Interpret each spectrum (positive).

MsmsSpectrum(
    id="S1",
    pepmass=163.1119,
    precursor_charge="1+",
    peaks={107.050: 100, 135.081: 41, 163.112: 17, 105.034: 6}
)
Composition C11H15O+; not identified further. Confidence 1.00. Elutes at 261 s.
Possible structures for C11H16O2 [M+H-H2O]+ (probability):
1-(4-ethoxyphenyl)propan-1-ol, CCOc1ccc(C(O)CC)cc1 0.18
not listed 0.82
Peak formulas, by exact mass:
163.112 C11H15O+ precursor
135.081 C9H11O+
107.050 C7H7O+
105.034 C7H5O+

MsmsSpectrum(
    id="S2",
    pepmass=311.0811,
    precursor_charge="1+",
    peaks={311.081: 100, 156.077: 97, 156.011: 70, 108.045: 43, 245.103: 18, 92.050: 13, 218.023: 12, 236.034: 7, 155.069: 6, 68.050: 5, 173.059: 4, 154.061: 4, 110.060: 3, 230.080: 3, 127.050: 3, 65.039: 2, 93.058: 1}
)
[M+H]+ of Sulfadimethoxine (C12H14N4O4S); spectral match. COc1cc(NS(=O)(=O)c2ccc(N)cc2)nc(OC)n1 Could also be Sulfadoxine (COc1ncnc(NS(=O)(=O)c2ccc(N)cc2)c1OC). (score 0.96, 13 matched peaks). Elutes at 216 s.
Peak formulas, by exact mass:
311.081 C12H15N4O4S+ precursor
245.103 C12H13N4O2+
218.023 C6H8N3O4S+
156.077 C6H10N3O2+
156.011 C6H6NO2S+
154.061 C6H8N3O2+
127.050 C5H7N2O2+
110.060 C6H8NO+
108.045 C6H6NO+
92.050 C6H6N+
65.039 C5H5+

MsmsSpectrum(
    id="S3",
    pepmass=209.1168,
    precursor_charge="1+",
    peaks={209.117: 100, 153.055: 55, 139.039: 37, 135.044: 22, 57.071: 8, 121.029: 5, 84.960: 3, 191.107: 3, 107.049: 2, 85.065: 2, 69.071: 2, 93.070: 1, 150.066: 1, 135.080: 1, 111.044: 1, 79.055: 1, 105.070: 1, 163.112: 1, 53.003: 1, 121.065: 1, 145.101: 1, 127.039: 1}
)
Composition C12H17O3+; not identified further. Confidence 1.00. Elutes at 270 s.
Possible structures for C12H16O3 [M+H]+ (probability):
1-(2,4-dihydroxyphenyl)-3-methylpentan-1-one, CCC(C)CC(=O)c1ccc(O)cc1O 0.17
1-(2,4-dihydroxyphenyl)-3,3-dimethylbutan-1-one, CC(C)(C)CC(=O)c1ccc(O)cc1O 0.03
not listed 0.80
Peak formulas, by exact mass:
209.117 C12H17O3+ precursor
191.107 C12H15O2+
153.055 C8H9O3+
139.039 C7H7O3+
135.044 C8H7O2+
121.029 C7H5O2+
57.071 C4H9+

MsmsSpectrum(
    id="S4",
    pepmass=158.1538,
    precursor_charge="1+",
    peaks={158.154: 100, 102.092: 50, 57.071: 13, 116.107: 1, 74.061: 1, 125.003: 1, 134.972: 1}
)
Ion C9H20NO+, likely [M+H]+ of C9H19NO; structure open. Confidence 0.98. Elutes at 278 s.
Peak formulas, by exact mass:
158.154 C9H20NO+ precursor
102.092 C5H12NO+
57.071 C4H9+

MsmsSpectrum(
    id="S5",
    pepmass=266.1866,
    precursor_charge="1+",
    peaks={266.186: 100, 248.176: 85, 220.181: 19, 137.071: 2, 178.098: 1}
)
Composition C14H24N3O2+; not identified further. Confidence 0.97. Elutes at 231 s.
Peak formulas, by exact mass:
266.186 C14H24N3O2+ precursor
248.176 C14H22N3O+
220.181 C13H22N3+

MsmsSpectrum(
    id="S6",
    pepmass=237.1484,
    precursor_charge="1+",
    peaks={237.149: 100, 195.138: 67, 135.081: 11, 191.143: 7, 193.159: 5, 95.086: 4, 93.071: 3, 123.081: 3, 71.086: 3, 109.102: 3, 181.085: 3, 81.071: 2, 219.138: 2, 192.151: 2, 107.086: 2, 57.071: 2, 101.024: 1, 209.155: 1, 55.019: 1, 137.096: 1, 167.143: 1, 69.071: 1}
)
Composition C14H21O3+; not identified further. Confidence 1.00. Elutes at 302 s.
Peak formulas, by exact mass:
237.149 C14H21O3+ precursor
195.138 C12H19O2+
193.159 C13H21O+
191.143 C13H19O+
135.081 C9H11O+
123.081 C8H11O+
109.102 C8H13+
95.086 C7H11+
93.071 C7H9+
71.086 C5H11+

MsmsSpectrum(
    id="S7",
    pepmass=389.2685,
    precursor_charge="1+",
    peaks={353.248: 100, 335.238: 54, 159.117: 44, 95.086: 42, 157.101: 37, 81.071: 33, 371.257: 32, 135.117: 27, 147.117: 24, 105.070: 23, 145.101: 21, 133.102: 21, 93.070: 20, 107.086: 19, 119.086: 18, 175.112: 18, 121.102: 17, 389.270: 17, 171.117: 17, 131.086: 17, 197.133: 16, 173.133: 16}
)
Composition C24H37O4+; not identified further. Likely class: Steroids and steroid derivatives. Confidence 1.00. Elutes at 294 s.
Possible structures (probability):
CC(CCC(=O)O)C1CCC2C3C(=O)C(O)C4CC(O)CCC4(C)C3CCC12C as [M+H-H2O]+ 0.30
9(11),(5beta)-Cholenic acid-3alpha-ol-12-one, CC(CCC(=O)O)C1CCC2C3CCC4CC(O)CCC4(C)C3=CC(=O)C12C as [M+H]+ 0.07
3beta-Hydroxy-11-oxo-5beta-chol-8-en-24-oic Acid, CC(CCC(=O)O)C1CCC2C3=C(C(=O)CC21C)C1(C)CCC(O)CC1CC3 as [M+H]+ 0.05
3,6-Diketocholanic acid, CC(CCC(=O)O)C1CCC2C3CC(=O)C4CC(=O)CCC4(C)C3CCC12C as [M+H]+ 0.04
not listed 0.54
Peak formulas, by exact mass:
389.270 C24H37O4+ precursor
353.248 C24H33O2+
335.238 C24H31O+
197.133 C15H17+
175.112 C12H15O+
173.133 C13H17+
171.117 C13H15+
159.117 C12H15+
157.101 C12H13+
147.117 C11H15+
145.101 C11H13+
135.117 C10H15+
133.102 C10H13+
131.086 C10H11+
121.102 C9H13+
119.086 C9H11+
107.086 C8H11+
105.070 C8H9+
95.086 C7H11+
93.070 C7H9+
81.071 C6H9+

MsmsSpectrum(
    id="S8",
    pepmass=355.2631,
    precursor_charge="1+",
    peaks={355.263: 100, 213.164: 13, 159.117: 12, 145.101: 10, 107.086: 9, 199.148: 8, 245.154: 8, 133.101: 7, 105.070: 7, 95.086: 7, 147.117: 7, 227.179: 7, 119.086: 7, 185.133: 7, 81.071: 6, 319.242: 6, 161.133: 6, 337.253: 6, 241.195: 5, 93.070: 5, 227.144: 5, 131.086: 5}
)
Composition C24H35O2+; not identified further. Likely class: Steroids and steroid derivatives. Confidence 1.00. Elutes at 298 s.
Possible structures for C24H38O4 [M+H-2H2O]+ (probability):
Apocholic acid, CC(CCC(=O)O)C1CCC2=C3CCC4CC(O)CCC4(C)C3CC(O)C21C 0.33
CC(CCC(=O)O)C1CCC2C3C(O)CC4CCC=CC4(C)C3CC(O)C12C 0.11
not listed 0.56
Peak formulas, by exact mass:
355.263 C24H35O2+ precursor
245.154 C16H21O2+
241.195 C18H25+
227.144 C16H19O+
213.164 C16H21+
199.148 C15H19+
185.133 C14H17+
161.133 C12H17+
159.117 C12H15+
147.117 C11H15+
145.101 C11H13+
133.101 C10H13+
131.086 C10H11+
119.086 C9H11+
107.086 C8H11+
105.070 C8H9+
95.086 C7H11+
93.070 C7H9+
81.071 C6H9+

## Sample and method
Sample origin: Mus musculus
Instrument: Q Exactive
Run details: extract: 80% methanol; treatment: LCMV infection (lymphocytic choriomeningitis virus); method: C18 RP UHPLC, Q Exactive, positive mode; material: blood serum
Project: Lab Serum Samples 11122019
MassIVE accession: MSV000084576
